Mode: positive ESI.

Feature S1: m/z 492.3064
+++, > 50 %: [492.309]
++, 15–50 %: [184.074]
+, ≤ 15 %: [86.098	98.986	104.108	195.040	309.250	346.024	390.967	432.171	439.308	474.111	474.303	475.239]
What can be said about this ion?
Peaks explained: 184.074 C5H15NO4P+, 104.108 C5H14NO+. Level 3: LPC 16:2 | C24H46NO7P | [M+H]+. Double-bond position and branching are not determined. Retention 60 s.

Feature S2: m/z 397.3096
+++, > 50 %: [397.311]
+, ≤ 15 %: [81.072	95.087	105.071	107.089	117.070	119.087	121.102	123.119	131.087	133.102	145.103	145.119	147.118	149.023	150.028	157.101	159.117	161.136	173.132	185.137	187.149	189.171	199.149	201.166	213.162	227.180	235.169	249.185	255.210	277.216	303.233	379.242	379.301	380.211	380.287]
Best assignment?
Main product ions: 379.301 C27H39O+, 199.149 C15H19+, 173.132 C13H17+, 159.117 C12H15+, 147.118 C11H15+, 133.102 C10H13+. Composition C27H41O2+; not identified further. Class: Steroids and steroid derivatives. Retention 46 s.
Possible structures (probability): CC(CCCC(C)C1CCC2C3=CC=C4CC(O)CCC4(C)C3CCC21C)C(=O)O as [M+H-H2O]+, p=0.23 | 3beta,7alpha-Dihydroxy-5-cholestenoate, CC(CCCC(C)C1CCC2C3C(O)C=C4CC(O)CCC4(C)C3CCC12C)C(=O)O as [M+H-2H2O]+, p=0.18 | 3beta,4beta-dihydroxycholest-5-en-26-oate, CC(CCCC(C)C1CCC2C3CC=C4C(O)C(O)CCC4(C)C3CCC12C)C(=O)O as [M+H-2H2O]+, p=0.06 | something else, p=0.53

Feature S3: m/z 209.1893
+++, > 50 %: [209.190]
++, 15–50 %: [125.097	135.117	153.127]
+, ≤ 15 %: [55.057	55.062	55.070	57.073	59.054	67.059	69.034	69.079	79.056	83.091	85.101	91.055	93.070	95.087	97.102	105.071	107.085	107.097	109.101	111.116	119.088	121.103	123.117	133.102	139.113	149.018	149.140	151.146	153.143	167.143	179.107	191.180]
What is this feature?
Peaks explained: 153.127 C10H17O+, 125.097 C8H13O+. Composition C14H25O+; not identified further. Retention 51 s.

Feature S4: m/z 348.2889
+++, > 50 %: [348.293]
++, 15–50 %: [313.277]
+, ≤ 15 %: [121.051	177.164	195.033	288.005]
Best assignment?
Composition C22H38NO2+; not identified further. Retention 126 s.

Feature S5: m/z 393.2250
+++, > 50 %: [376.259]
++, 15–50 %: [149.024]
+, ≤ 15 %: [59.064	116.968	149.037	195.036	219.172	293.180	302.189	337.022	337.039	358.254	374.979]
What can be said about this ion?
No confident match or formula. Retention 57 s.

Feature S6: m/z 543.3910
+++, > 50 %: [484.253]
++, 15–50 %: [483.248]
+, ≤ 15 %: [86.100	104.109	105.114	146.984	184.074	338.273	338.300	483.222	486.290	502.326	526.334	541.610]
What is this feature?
No annotation. Retention 79 s.

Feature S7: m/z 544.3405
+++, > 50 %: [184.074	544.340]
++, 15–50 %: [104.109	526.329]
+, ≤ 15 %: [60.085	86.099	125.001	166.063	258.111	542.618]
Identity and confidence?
Fragment formulas: 526.329 C28H49NO6P+, 184.074 C5H15NO4P+, 125.001 C2H6O4P+. Composition C28H51NO7P+; not identified further. Retention 82 s.

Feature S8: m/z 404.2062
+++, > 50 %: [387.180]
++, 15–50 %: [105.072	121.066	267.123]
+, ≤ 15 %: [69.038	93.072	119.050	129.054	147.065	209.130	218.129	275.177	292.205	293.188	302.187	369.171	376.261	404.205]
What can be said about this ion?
Main product ions: 387.180 C22H27O6+, 267.123 C14H19O5+, 121.066 C8H9O+. C22H30NO6+; most likely C22H26O6 as [M+NH4]+. No structure assigned. Retention 35 s.
Possible structures for C22H26O6 [M+NH4]+ (probability): Cc1ccc(C2OC3COC(c4ccc(C)cc4)OC3C(C(O)CO)O2)cc1, p=0.47 | Cc1cccc(C2OC3COC(c4cccc(C)c4)OC3C(C(O)CO)O2)c1, p=0.06 | Cc1ccccc1C1OC2COC(c3ccccc3C)OC2C(C(O)CO)O1, p=0.05 | Cc1ccc(C2OCC(C3OC(c4ccc(C)cc4)OC3C(O)CO)O2)cc1, p=0.04 | something else, p=0.38

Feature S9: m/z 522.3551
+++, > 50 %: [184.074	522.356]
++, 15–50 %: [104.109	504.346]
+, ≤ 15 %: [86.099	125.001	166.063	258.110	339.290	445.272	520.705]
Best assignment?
Assigned ions: 504.346 C26H51NO6P+, 184.074 C5H15NO4P+, 125.001 C2H6O4P+. Composition C26H53NO7P+; not identified further. Class: Glycerophospholipids. Retention 107 s.

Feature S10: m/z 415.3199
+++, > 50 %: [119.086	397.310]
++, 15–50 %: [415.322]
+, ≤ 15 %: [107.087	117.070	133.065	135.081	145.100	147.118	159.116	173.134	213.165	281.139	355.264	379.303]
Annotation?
Assigned ions: 397.310 C27H41O2+, 159.116 C12H15+, 119.086 C9H11+. Composition C27H43O3+; not identified further. Class: Steroids and steroid derivatives. Retention 47 s.

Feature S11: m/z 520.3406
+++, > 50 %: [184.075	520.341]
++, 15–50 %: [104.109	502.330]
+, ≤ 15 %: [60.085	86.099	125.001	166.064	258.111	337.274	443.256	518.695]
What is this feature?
Fragments: 502.330 C26H49NO6P+, 337.274 C21H37O3+, 166.064 C5H13NO3P+, 125.001 C2H6O4P+. Composition C26H51NO7P+; not identified further. Class: Glycerophospholipids. Retention 81 s.

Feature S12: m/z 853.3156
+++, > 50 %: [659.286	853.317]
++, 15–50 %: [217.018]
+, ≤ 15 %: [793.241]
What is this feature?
Not annotated. Retention 158 s.

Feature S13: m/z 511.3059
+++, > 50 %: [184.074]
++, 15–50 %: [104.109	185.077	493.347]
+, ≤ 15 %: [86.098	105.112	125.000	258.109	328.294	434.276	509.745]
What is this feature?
Not annotated. Retention 119 s.

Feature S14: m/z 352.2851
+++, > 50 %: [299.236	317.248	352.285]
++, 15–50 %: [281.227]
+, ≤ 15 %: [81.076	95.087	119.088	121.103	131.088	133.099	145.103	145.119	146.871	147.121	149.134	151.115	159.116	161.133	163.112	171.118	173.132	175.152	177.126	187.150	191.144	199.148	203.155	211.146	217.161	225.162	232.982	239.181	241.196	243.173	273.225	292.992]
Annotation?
Peaks explained: 317.248 C21H33O2+, 299.236 C21H31O+, 281.227 C21H29+. Composition C21H38NO3+; not identified further. Class: Steroids and steroid derivatives. Retention 54 s.
Possible structures for C21H34O3 [M+NH4]+ (probability): CC(=O)C1CCC2C3CC(O)C4CC(O)CCC4(C)C3CCC12C, p=0.30 | 5alpha-pregnan-3alpha,11beta-diol-20-one, CC(=O)C1CCC2C3CCC4CC(O)CCC4(C)C3C(O)CC12C, p=0.23 | 3alpha,12alpha-Dihydroxy-5beta-pregnan-20-one, CC(=O)C1CCC2C3CCC4CC(O)CCC4(C)C3CC(O)C12C, p=0.05 | 3beta,14beta-dihydroxy-5beta-pregnane-20-one, CC(=O)C1CCC2(O)C3CCC4CC(O)CCC4(C)C3CCC12C, p=0.03 | CC(=O)C1CCC2C3C(O)CC4CC(O)CCC4(C)C3CCC12C, p=0.03 | something else, p=0.36

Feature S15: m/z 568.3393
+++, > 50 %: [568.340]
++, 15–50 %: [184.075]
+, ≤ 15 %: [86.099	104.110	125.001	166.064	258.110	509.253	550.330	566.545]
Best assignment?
Losses: H2O (water) to 550.330. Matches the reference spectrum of LPC 22:6: C30H50NO7P, ion [M+H]+. Retention 79 s.

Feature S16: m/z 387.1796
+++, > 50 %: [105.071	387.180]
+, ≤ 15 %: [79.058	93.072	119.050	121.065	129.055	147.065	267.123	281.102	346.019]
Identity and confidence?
Peaks explained: 121.065 C8H9O+, 105.071 C8H9+. Composition C22H27O6+; not identified further. Retention 32 s.

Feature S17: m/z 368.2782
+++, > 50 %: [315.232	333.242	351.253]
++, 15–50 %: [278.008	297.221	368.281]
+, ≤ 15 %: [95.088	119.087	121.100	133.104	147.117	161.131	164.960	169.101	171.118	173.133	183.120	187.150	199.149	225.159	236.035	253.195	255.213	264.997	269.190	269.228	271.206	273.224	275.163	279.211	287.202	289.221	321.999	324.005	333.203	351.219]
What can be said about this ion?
Main product ions: 351.253 C21H35O4+, 333.242 C21H33O3+, 315.232 C21H31O2+. C21H38NO4+; most likely C21H34O4 as [M+NH4]+. No structure assigned. Class: Steroids and steroid derivatives. Retention 32 s.
Possible structures for C21H34O4 [M+NH4]+ (probability): Pregnanetriolone, CC(O)C1(O)CCC2C3CCC4CC(O)CCC4(C)C3C(=O)CC21C, p=0.30 | Tetrahydrocorticosterone, CC12CC(O)C3C(CCC4CC(O)CCC43C)C1CCC2C(=O)CO, p=0.30 | something else, p=0.40

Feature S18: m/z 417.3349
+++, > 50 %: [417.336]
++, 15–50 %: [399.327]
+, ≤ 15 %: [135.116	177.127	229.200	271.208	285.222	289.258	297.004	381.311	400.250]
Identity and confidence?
Fragment formulas: 399.327 C27H43O2+, 177.127 C12H17O+. Composition C27H45O3+; not identified further. Class: Steroids and steroid derivatives. Retention 74 s.
Possible structures for C27H44O3 [M+H]+ (probability): (5alpha)-3-oxocholestan-26-oic acid, CC(CCCC(C)C1CCC2C3CCC4CC(=O)CCC4(C)C3CCC12C)C(=O)O, p=0.09 | DHCEO, CC(C)CCCC(C)C1CCC2C3=CC(=O)C4(O)CC(O)CCC4(C)C3CCC21C, p=0.04 | 16beta-Hydroxy-5alpha-cholestane-3,6-dione, CC(C)CCCC(C)C1C(O)CC2C3CC(=O)C4CC(=O)CCC4(C)C3CCC21C, p=0.04 | something else, p=0.83

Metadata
Source given for the study: Homo sapiens/Rattus norvegicus
Study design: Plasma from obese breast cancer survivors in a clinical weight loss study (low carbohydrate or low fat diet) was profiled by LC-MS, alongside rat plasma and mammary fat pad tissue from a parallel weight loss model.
Method: QTOF positive mode
Dataset: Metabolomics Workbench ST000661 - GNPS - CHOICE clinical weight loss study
